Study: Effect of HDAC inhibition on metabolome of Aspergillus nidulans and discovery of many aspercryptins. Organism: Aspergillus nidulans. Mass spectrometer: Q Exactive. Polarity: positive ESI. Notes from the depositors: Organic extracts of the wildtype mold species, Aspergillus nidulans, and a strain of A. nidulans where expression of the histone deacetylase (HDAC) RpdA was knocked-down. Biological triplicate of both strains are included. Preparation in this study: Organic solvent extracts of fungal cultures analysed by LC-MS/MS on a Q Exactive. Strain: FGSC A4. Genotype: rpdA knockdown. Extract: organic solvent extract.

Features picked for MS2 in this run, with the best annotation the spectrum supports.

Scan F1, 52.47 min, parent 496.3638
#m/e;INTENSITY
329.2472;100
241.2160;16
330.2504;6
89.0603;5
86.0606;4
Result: Not annotated.

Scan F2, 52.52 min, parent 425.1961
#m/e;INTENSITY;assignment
283.0601;100;C16H11O5+
301.0707;42;C16H13O6+
179.0340;27;C9H7O4+
133.0861;15;
69.0707;14;C5H9+
303.2318;14;
239.1490;13;
89.0603;13;
123.0444;10;C7H7O2+
255.0652;8;C15H11O4+
203.1068;8;C13H15O2+
284.0635;7;
369.1333;7;C21H21O6+ (loss of C4H8)
167.0340;4;C8H7O4+
351.1229;4;C21H19O5+ (loss of C4H10O)
Result: Composition C25H29O6+; not identified further.

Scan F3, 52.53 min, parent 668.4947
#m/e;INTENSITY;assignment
325.2738;100;C20H37O3+
307.2632;44;C20H35O2+
89.0603;23;C4H9O2+
133.0861;19;C6H13O3+
177.1123;6;C8H17O4+
263.2373;6;C18H31O+
245.2265;6;C18H29+
Result: Ion C34H70NO11+, likely [M+NH4]+ of C34H66O11; structure open.

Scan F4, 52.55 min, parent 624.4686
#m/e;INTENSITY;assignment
325.2737;100;C20H37O3+
307.2631;42;C20H35O2+
133.0861;14;C6H13O3+
89.0603;13;C4H9O2+
245.2264;6;C18H29+
263.2370;6;C18H31O+
326.2772;5;
Result: Ion C32H66NO10+, likely [M+NH4]+ of C32H62O10; structure open.

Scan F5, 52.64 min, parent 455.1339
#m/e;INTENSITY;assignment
179.0704;100;C10H11O3+
277.0707;83;C14H13O6+
178.0625;55;C10H10O3+•
151.0754;31;C9H11O2+
259.0601;28;C14H11O5+
69.0706;22;C5H9+
125.0599;15;C7H9O2+
375.3045;14;
124.0521;12;C7H8O2+•
393.3151;11;
316.0943;10;C17H16O6+•
300.0991;10;
413.2663;9;
83.0862;8;C6H11+
301.1070;8;C17H17O5+
123.0443;8;C7H7O2+
89.0603;7;C4H9O2+
251.1795;7;
304.2350;7;
259.0966;7;C15H15O4+
133.0861;7;C6H13O3+
101.0602;6;C5H9O2+
315.0866;6;C17H15O6+
269.1900;6;
317.1017;6;C17H17O6+
271.0966;5;C16H15O4+
219.0654;5;C12H11O4+
287.0914;5;C16H15O5+
151.0390;5;C8H7O3+
249.1635;4;
231.0651;4;C13H11O4+
Result: Composition C24H23O9+; not identified further.

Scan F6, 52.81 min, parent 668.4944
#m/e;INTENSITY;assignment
325.2736;100;C20H37O3+
307.2630;47;C20H35O2+
89.0603;22;C4H9O2+
133.0860;21;C6H13O3+
245.2263;7;C18H29+
263.2369;7;C18H31O+
177.1122;5;C8H17O4+
326.2771;5;
Result: Ion C34H70NO11+, likely [M+NH4]+ of C34H66O11; structure open.

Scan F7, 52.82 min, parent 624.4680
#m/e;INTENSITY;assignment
325.2736;100;C20H37O3+
307.2631;45;C20H35O2+
89.0603;15;C4H9O2+
133.0860;15;C6H13O3+
263.2370;6;C18H31O+
245.2263;6;C18H29+
326.2771;6;
Result: Ion C32H66NO10+, likely [M+NH4]+ of C32H62O10; structure open.

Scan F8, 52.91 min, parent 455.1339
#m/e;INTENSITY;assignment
179.0703;100;C10H11O3+
277.0706;76;C14H13O6+
178.0625;54;C10H10O3+•
259.0601;31;C14H11O5+
151.0754;20;C9H11O2+
124.0521;13;C7H8O2+•
300.0991;13;C17H16O5+•
125.0599;12;C7H9O2+
316.0940;11;C17H16O6+•
304.2352;11;
301.1068;11;C17H17O5+
259.0964;7;C15H15O4+
123.0443;6;C7H7O2+
317.1018;6;C17H17O6+
219.0652;6;C12H11O4+
271.0964;6;C16H15O4+
287.0913;5;C16H15O5+
231.0652;5;C13H11O4+
315.0862;5;C17H15O6+
151.0390;5;C8H7O3+
413.2662;5;
303.2318;4;
299.0915;4;C17H15O5+
Result: Composition C24H23O9+; not identified further.

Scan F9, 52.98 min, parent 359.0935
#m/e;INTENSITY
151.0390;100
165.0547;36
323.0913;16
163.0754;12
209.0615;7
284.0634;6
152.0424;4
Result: Unassigned.

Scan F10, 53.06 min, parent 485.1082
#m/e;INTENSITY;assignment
151.0390;100;C8H7O3+
335.0759;37;C16H15O8+
211.0237;21;C9H7O6+
125.0599;15;C7H9O2+
303.2318;8;
361.2505;7;
333.0603;5;C16H13O8+
89.0602;5;C4H9O2+
Result: Composition C24H21O11+; not identified further.

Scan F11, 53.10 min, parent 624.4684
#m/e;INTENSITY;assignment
325.2735;100;C20H37O3+
307.2629;48;C20H35O2+
89.0602;17;C4H9O2+
133.0860;16;C6H13O3+
245.2263;7;C18H29+
263.2368;7;C18H31O+
326.2770;7;
Result: Ion C32H66NO10+, likely [M+NH4]+ of C32H62O10; structure open.

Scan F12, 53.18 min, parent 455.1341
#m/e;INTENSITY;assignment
179.0704;100;C10H11O3+
277.0706;69;C14H13O6+
178.0625;55;C10H10O3+•
259.0601;31;C14H11O5+
151.0754;17;C9H11O2+
125.0599;14;C7H9O2+
300.0992;13;C17H16O5+•
124.0521;12;C7H8O2+•
316.0941;11;C17H16O6+•
301.1070;10;C17H17O5+
304.2353;8;
259.0965;7;C15H15O4+
317.1020;7;C17H17O6+
271.0965;6;C16H15O4+
123.0443;6;C7H7O2+
231.0651;6;C13H11O4+
219.0653;5;C12H11O4+
287.0914;5;C16H15O5+
299.0913;5;C17H15O5+
151.0391;4;C8H7O3+
Result: Composition C24H23O9+; not identified further.
